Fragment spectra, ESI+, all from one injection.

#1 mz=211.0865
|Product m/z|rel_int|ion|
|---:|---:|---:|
|115.0539|2.89||
|166.0641|2.10|C12H8N+ loss of CH3NO|
|167.0602|9.30|C11H7N2+ loss of C2H4O|
|168.0670|2.94||
|169.0756|47.83|C11H9N2+ loss of C2H2O|
|170.0789|5.57||
|192.0679|2.36||
|193.0755|39.87|C13H9N2+ loss of H2O|
|194.0791|5.65||
|211.0862|100.00|C13H11N2O+ precursor|
ID: Neutral formula C13H10N2O ([M+H]+); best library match 1-acetyl beta carboline, SMILES c12ccnc(C(C)=O)c1[nH]c1ccccc12. (Harmala alkaloids). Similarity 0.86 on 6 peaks. RT 7.5 min.

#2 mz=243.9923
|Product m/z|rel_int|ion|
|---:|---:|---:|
|70.0650|3.95||
|120.0811|7.56|C8H10N+|
|152.0171|3.58|C7H6NOS+ loss of C2H4S2|
|154.0733|3.61||
|164.0169|7.13|C8H6NOS+ loss of CH4S2|
|181.9718|6.64|C7H4NOS2+ loss of C2H6S|
|185.9504|9.19|C6H4NS3+ loss of C3H6O|
|194.9810|7.48||
|195.9880|7.42|C8H6NOS2+ loss of CH4S|
|196.9961|9.30|C8H7NOS2+•|
|213.9446|81.79|C7H4NOS3+ loss of C2H6|
|214.9473|7.76||
|215.9416|8.18||
|228.9684|41.97|C8H7NOS3+•|
|229.9693|6.19||
|230.9635|6.71||
|243.9917|100.00|C9H10NOS3+ precursor|
ID: C9H10NOS3+; most likely C9H9NOS3 as [M+H]+. No structure assigned. Confidence 0.99. RT 7.5 min.
Chance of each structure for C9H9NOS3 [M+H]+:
CSc1nc2ccc(O)c(SC)c2s1 (in silico) 0.08
CSc1cc(O)c2nc(SC)sc2c1 (in silico) 0.05
CSc1nc2c(SC)cc(O)cc2s1 (in silico) 0.03
none of these 0.84

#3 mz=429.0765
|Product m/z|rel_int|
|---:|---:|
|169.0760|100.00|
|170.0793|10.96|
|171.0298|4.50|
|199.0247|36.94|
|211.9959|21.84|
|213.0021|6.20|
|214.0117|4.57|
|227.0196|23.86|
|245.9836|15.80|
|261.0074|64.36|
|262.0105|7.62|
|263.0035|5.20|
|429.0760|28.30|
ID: Not annotated. RT 8.2 min.

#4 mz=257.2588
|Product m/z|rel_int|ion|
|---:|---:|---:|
|69.0686|2.39||
|86.0960|47.41|C5H12N+ (piece *CCCCCN)|
|87.0996|2.81||
|95.0854|3.06|C7H11+|
|103.1232|3.51|C5H15N2+ (piece *NCCCCCN)|
|155.1429|2.48|C10H19O+ (piece *C(=O)CCCCCCCCC)|
|198.0033|2.45||
|240.2325|12.68|C15H30NO+ loss of NH3|
|257.2587|100.00|C15H33N2O+ precursor|
ID: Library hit: C(CCCC)CCCCC(=O)NCCCCCN; C15H32N2O; [M+H]+. Stereochemistry is not determined. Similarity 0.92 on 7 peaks. RT 7.7 min.

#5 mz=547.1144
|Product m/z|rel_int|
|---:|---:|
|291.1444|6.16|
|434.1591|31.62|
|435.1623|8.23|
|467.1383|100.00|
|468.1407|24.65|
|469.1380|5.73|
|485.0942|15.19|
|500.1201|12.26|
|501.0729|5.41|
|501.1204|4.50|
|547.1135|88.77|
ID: Not annotated. RT 8.3 min.

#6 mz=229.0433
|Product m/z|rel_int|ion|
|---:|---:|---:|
|86.0057|23.91|C3H4NS+|
|116.0493|7.22|C8H6N+|
|144.0442|100.00|C9H6NO+ loss of C3H3NS|
|145.0478|9.70||
|229.0429|22.47|C12H9N2OS+ precursor|
ID: C12H9N2OS+; most likely C12H8N2OS as [M+H]+. No structure assigned. Confidence 1.00. RT 8.0 min.
Chance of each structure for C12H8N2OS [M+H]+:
Indothiazinone, O=C(c1nccs1)c1c[nH]c2ccccc12 0.30
O=C(c1cncs1)c1c[nH]c2ccccc12 (in silico) 0.06
none of these 0.64

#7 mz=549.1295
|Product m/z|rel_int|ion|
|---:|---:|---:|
|199.0246|8.86||
|211.9959|3.79||
|227.0193|7.89||
|245.9838|3.66||
|261.0072|12.79||
|291.1449|33.08||
|341.1248|4.27||
|359.1349|3.71||
|427.1438|7.10|C19H17F2N8O2+|
|441.1064|5.93||
|455.1371|6.96||
|459.1158|3.98||
|469.0996|8.18|C19H14FN8O6+ loss of C2H5FO2|
|470.0989|3.91||
|473.0784|7.73|C20H13F2N5O7+•|
|487.1099|9.92|C19H16FN8O7+ loss of C2H3FO|
|488.1108|3.36||
|501.0721|16.08||
|502.0756|4.24||
|531.1191|11.77|C21H17F2N8O7+ loss of H2O|
|532.1226|3.47||
|549.1290|100.00|C21H19F2N8O8+ precursor|
ID: Best formula C21H18F2N8O8 as [M+H]+; not identified further. RT 7.7 min.

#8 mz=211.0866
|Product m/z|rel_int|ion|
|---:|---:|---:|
|115.0538|2.89||
|166.0643|2.05|C12H8N+ loss of CH3NO|
|167.0602|8.71|C11H7N2+ loss of C2H4O|
|168.0663|2.90||
|169.0757|46.88|C11H9N2+ loss of C2H2O|
|170.0791|5.41||
|192.0678|2.53||
|193.0757|38.82|C13H9N2+ loss of H2O|
|194.0790|5.11||
|211.0862|100.00|C13H11N2O+ precursor|
ID: C13H10N2O, seen as [M+H]+. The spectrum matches 1-acetyl beta carboline, CC(=O)c1nccc2c1[nH]c1ccccc12 (MSI level 2). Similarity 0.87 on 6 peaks. RT 7.5 min.

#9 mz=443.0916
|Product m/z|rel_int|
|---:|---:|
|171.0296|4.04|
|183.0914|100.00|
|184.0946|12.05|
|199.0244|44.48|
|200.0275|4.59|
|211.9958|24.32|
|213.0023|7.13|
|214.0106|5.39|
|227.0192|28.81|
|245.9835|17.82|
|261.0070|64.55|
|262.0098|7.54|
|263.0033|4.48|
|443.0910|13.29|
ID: Unassigned. RT 8.6 min.

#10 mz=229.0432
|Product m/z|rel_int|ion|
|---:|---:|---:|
|86.0058|17.85|C3H4NS+|
|116.0497|6.77|C8H6N+|
|144.0443|100.00|C9H6NO+ loss of C3H3NS|
|145.0470|10.27||
|229.0435|25.00|C12H9N2OS+ precursor|
ID: C12H9N2OS+; most likely C12H8N2OS as [M+H]+. No structure assigned. Likely class: Indoles and derivatives. Confidence 1.00. RT 8.0 min.
Chance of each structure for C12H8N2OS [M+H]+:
Indothiazinone, O=C(c1nccs1)c1c[nH]c2ccccc12 0.30
O=C(c1cncs1)c1c[nH]c2ccccc12 (in silico) 0.06
none of these 0.64

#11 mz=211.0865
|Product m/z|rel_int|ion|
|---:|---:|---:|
|70.0650|8.56||
|86.0964|11.46||
|98.0602|12.88||
|114.0916|3.76||
|115.0538|2.90|C9H7+ loss of C4H4N2O|
|138.1283|6.68||
|154.0738|9.21||
|167.0615|9.50||
|169.0757|45.09|C11H9N2+ loss of C2H2O|
|170.0792|3.92||
|183.1491|6.07||
|192.0677|3.23||
|193.0759|39.31|C13H9N2+ loss of H2O|
|194.0799|5.93||
|211.0862|100.00|C13H11N2O+ precursor|
ID: C13H10N2O, seen as [M+H]+; assigned to 1-acetyl beta carboline, CC(=O)c1nccc2c1[nH]c1ccccc12. Likely class: Harmala alkaloids. Confidence 0.92. RT 7.8 min.
Chance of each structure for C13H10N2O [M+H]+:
1-acetyl beta carboline, CC(=O)c1nccc2c1[nH]c1ccccc12 0.92
none of these 0.08

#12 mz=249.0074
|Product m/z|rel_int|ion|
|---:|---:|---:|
|97.0108|7.24|C5H5S+|
|109.0283|13.29|C6H5O2+|
|125.0056|12.43|C6H5OS+|
|153.0003|25.83|C7H5O2S+ loss of C2H8S2|
|154.0071|8.17||
|156.9771|14.20|C6H5OS2+ loss of C3H8OS|
|157.0312|6.68|C7H9O2S+ loss of C2H4S2|
|157.9852|10.00|C6H6OS2+•|
|158.9931|17.14|C6H7OS2+ loss of C3H6OS|
|167.0161|11.01|C8H7O2S+ loss of CH6S2|
|184.9723|54.05|C7H5O2S2+ loss of C2H8S|
|185.9801|63.38|C7H6O2S2+•|
|186.9877|62.65|C7H7O2S2+ loss of C2H6S|
|187.9888|8.48||
|201.0038|85.50|C8H9O2S2+ loss of CH4S|
|202.0113|69.14|C8H10O2S2+•|
|203.0039|13.68||
|218.9603|28.98|C7H7O2S3+ loss of C2H6|
|233.9837|63.43|C8H10O2S3+•|
|234.9858|7.61||
|235.9806|8.41||
|249.0073|100.00|C9H13O2S3+ precursor|
ID: C9H13O2S3+; most likely C9H12O2S3 as [M+H]+. No structure assigned. Likely class: Phenols. Confidence 1.00. RT 8.1 min.
Chance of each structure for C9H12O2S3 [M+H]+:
CSc1cc(O)c(SC)c(SC)c1O 0.30
CSc1c(O)cc(O)c(SC)c1SC (in silico) 0.05
CSc1cc(O)c(O)c(SC)c1SC (in silico) 0.03
none of these 0.62

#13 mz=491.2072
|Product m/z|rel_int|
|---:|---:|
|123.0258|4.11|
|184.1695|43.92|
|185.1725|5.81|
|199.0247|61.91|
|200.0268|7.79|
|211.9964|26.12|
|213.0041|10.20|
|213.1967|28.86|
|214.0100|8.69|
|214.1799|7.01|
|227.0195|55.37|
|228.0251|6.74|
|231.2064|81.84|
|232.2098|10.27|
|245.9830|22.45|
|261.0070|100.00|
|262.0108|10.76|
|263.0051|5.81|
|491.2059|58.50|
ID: No confident match or formula. RT 8.4 min.

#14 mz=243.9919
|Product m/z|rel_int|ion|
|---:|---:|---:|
|100.0755|3.51||
|120.0810|7.00|C8H10N+|
|166.9855|9.86|C7H5NS2+•|
|167.9917|3.64||
|194.9807|15.11|C8H5NOS2+•|
|195.9886|77.05|C8H6NOS2+ loss of CH4S|
|196.9919|8.67||
|197.9839|6.17||
|213.9454|4.42|C7H4NOS3+ loss of C2H6|
|228.9677|24.15|C8H7NOS3+•|
|230.9648|3.48||
|243.9916|100.00|C9H10NOS3+ precursor|
ID: C9H10NOS3+; most likely C9H9NOS3 as [M+H]+. No structure assigned. Likely class: Benzothiazoles. Confidence 0.98. RT 7.7 min.
Chance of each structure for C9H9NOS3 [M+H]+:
CSc1c(O)cc2scnc2c1SC (in silico) 0.07
CSc1nc2ccc(O)c(SC)c2s1 (in silico) 0.04
none of these 0.89

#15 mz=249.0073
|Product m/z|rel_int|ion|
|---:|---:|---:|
|97.0109|8.71|C5H5S+|
|109.0283|13.33|C6H5O2+|
|119.0490|13.66|C8H7O+|
|125.0050|15.33|C6H5OS+|
|153.0002|26.76|C7H5O2S+ loss of C2H8S2|
|156.9779|18.33|C6H5OS2+ loss of C3H8OS|
|157.0318|7.84|C7H9O2S+ loss of C2H4S2|
|157.9853|12.40|C6H6OS2+•|
|158.9932|17.44|C6H7OS2+ loss of C3H6OS|
|167.0157|10.66|C8H7O2S+ loss of CH6S2|
|184.9718|64.26|C7H5O2S2+ loss of C2H8S|
|185.9797|68.36|C7H6O2S2+•|
|186.9877|74.22|C7H7O2S2+ loss of C2H6S|
|187.9903|7.61||
|201.0035|89.84|C8H9O2S2+ loss of CH4S|
|202.0108|72.61|C8H10O2S2+•|
|203.0128|9.70||
|218.9597|45.00|C7H7O2S3+ loss of C2H6|
|231.9692|8.45||
|233.9840|68.16|C8H10O2S3+•|
|234.9870|7.87||
|249.0072|100.00|C9H13O2S3+ precursor|
ID: C9H13O2S3+; most likely C9H12O2S3 as [M+H]+. No structure assigned. Confidence 1.00. RT 7.9 min.
Chance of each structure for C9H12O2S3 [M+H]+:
CSc1cc(O)c(SC)c(SC)c1O 0.30
CSc1c(O)cc(O)c(SC)c1SC (in silico) 0.05
CSc1cc(O)c(O)c(SC)c1SC (in silico) 0.03
none of these 0.62

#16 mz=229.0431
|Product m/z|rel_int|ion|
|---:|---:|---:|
|86.0056|15.64|C3H4NS+|
|116.0492|8.76|C8H6N+|
|144.0443|100.00|C9H6NO+ loss of C3H3NS|
|145.0476|8.33||
|181.0968|5.40||
|212.1068|13.61||
|229.0434|15.70|C12H9N2OS+ precursor|
ID: C12H9N2OS+; most likely C12H8N2OS as [M+H]+. No structure assigned. Likely class: Indoles and derivatives. Confidence 0.99. RT 7.8 min.
Chance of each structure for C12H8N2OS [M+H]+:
Indothiazinone, O=C(c1nccs1)c1c[nH]c2ccccc12 0.30
O=C(c1cncs1)c1c[nH]c2ccccc12 (in silico) 0.06
none of these 0.64

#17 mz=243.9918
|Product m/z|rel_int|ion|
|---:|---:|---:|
|98.0597|2.95|C5H8NO+|
|100.0756|2.92||
|120.0807|7.33|C8H10N+|
|166.9860|8.74|C7H5NS2+•|
|167.9921|5.99||
|194.9808|13.04|C8H5NOS2+•|
|195.9887|68.75|C8H6NOS2+ loss of CH4S|
|196.9922|9.67||
|197.9854|3.67||
|213.9444|3.00|C7H4NOS3+ loss of C2H6|
|228.9687|27.59|C8H7NOS3+•|
|243.9920|100.00|C9H10NOS3+ precursor|
ID: C9H10NOS3+; most likely C9H9NOS3 as [M+H]+. No structure assigned. Likely class: Benzothiazoles. Confidence 0.98. RT 7.8 min.
Chance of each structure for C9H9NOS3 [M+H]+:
CSc1c(O)cc2scnc2c1SC (in silico) 0.07
CSc1nc2ccc(O)c(SC)c2s1 (in silico) 0.04
none of these 0.89

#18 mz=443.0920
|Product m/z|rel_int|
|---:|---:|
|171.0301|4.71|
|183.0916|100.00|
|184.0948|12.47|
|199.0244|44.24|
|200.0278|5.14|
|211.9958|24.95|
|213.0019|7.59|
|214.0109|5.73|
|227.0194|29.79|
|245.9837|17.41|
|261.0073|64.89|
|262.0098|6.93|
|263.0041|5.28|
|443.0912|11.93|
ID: No annotation. RT 8.5 min.

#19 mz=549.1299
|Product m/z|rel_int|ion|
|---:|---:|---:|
|199.0242|12.62||
|211.9958|5.29||
|227.0191|11.11||
|245.9834|4.92||
|261.0070|18.71|C7H3F2N4O5+|
|291.1449|46.61||
|341.1240|4.09||
|359.1351|3.53||
|427.1429|6.32|C19H17F2N8O2+|
|441.1073|5.68||
|455.1370|7.01||
|459.1147|4.35||
|469.0995|8.30|C19H14FN8O6+ loss of C2H5FO2|
|470.0972|3.68||
|473.0776|6.80||
|487.1096|9.06|C19H16FN8O7+ loss of C2H3FO|
|488.1100|2.98||
|501.0718|15.09||
|502.0753|4.23||
|503.1334|2.92||
|531.1185|11.01|C21H17F2N8O7+ loss of H2O|
|549.1288|100.00|C21H19F2N8O8+ precursor|
ID: Best formula C21H18F2N8O8 as [M+H]+; not identified further. RT 7.6 min.

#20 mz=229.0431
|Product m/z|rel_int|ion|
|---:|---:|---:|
|86.0060|17.74|C3H4NS+|
|111.9845|5.48|C4H2NOS+|
|116.0494|7.22|C8H6N+|
|144.0442|100.00|C9H6NO+ loss of C3H3NS|
|145.0471|8.83||
|212.1070|9.25||
|229.0436|25.24|C12H9N2OS+ precursor|
ID: C12H9N2OS+; most likely C12H8N2OS as [M+H]+. No structure assigned. Likely class: Indoles and derivatives. Confidence 1.00. RT 7.8 min.
Chance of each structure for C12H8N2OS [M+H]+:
Indothiazinone, O=C(c1nccs1)c1c[nH]c2ccccc12 0.30
O=C(c1cncs1)c1c[nH]c2ccccc12 (in silico) 0.06
none of these 0.64

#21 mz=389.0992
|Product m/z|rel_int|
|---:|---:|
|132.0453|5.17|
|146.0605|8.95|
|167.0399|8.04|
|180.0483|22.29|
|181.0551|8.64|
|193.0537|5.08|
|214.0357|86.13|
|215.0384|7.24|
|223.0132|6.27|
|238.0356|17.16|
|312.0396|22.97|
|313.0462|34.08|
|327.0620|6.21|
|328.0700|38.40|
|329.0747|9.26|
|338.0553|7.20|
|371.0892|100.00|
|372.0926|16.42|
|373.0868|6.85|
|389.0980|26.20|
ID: Unknown. RT 7.6 min.

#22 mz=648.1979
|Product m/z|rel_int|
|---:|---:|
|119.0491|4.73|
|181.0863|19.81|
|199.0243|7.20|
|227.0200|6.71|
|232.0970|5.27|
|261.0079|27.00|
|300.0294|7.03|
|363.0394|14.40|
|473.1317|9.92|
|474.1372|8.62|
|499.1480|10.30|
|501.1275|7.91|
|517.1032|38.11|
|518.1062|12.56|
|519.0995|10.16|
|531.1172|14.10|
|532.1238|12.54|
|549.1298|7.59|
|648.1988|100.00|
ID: No confident match or formula. RT 8.6 min.

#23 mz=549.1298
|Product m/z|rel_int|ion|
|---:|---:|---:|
|123.0663|5.82|C5H7N4+|
|199.0244|29.71||
|211.9958|12.65||
|227.0195|22.41||
|230.9966|18.13||
|245.9835|10.77||
|261.0070|34.47||
|291.1451|68.26||
|292.1484|4.45||
|427.1429|4.25|C16H18F3N8O3+|
|441.1075|5.51||
|455.1369|5.53||
|469.1002|7.72|C16H15F2N8O7+ loss of C2H5FO2|
|473.0775|7.08|C15H12F3N8O7+ loss of C3H8O2|
|487.1087|6.40||
|499.1106|5.26|C17H17F2N8O8+ loss of CH3FO|
|501.0720|16.49|C16H12F3N8O8+ loss of C2H8O|
|502.0759|5.01||
|517.0674|5.72||
|531.1191|12.25|C18H18F3N8O8+ loss of H2O|
|547.1138|22.83||
|549.1287|100.00|C18H20F3N8O9+ precursor|
ID: Precursor ion composition C18H20F3N8O9+; no structure assigned. RT 7.9 min.

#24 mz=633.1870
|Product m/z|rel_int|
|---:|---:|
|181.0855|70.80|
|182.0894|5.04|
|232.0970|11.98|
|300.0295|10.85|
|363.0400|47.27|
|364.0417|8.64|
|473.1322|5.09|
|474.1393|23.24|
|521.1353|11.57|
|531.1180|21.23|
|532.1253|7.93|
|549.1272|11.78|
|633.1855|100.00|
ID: Unassigned. RT 7.9 min.

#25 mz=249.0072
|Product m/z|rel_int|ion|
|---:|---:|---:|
|97.0103|8.15|C5H5S+|
|109.0286|13.68|C6H5O2+|
|125.0054|11.65|C6H5OS+|
|140.9993|6.41|C6H5O2S+|
|153.0001|25.20|C7H5O2S+ loss of C2H8S2|
|154.0075|9.49|C7H6O2S+•|
|156.9776|13.96|C6H5OS2+ loss of C3H8OS|
|157.9850|10.75|C6H6OS2+•|
|158.9931|15.42|C6H7OS2+ loss of C3H6OS|
|167.0161|13.13|C8H7O2S+ loss of CH6S2|
|184.9724|66.65|C7H5O2S2+ loss of C2H8S|
|185.9801|64.94|C7H6O2S2+•|
|186.9878|62.99|C7H7O2S2+ loss of C2H6S|
|187.9764|7.02||
|201.0033|89.55|C8H9O2S2+ loss of CH4S|
|202.0111|64.21|C8H10O2S2+•|
|203.0102|11.21||
|218.9601|33.79|C7H7O2S3+ loss of C2H6|
|233.9836|76.32|C8H10O2S3+•|
|234.9852|8.40||
|235.9797|8.61||
|249.0069|100.00|C9H13O2S3+ precursor|
ID: C9H13O2S3+; most likely C9H12O2S3 as [M+H]+. No structure assigned. Likely class: Phenols. Confidence 1.00. RT 8.1 min.
Chance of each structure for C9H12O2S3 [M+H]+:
CSc1cc(O)c(SC)c(SC)c1O 0.30
CSc1c(O)cc(O)c(SC)c1SC (in silico) 0.05
CSc1cc(O)c(O)c(SC)c1SC (in silico) 0.03
none of these 0.62

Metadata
Source: Burkholderia
Acquired on: impact
Run details: extract: ethyl acetate; medium: LB; strain: Burkholderia cenocepacia K56-2; genotype: hmgA variant
Title: Burkholderia trimethoprim LB
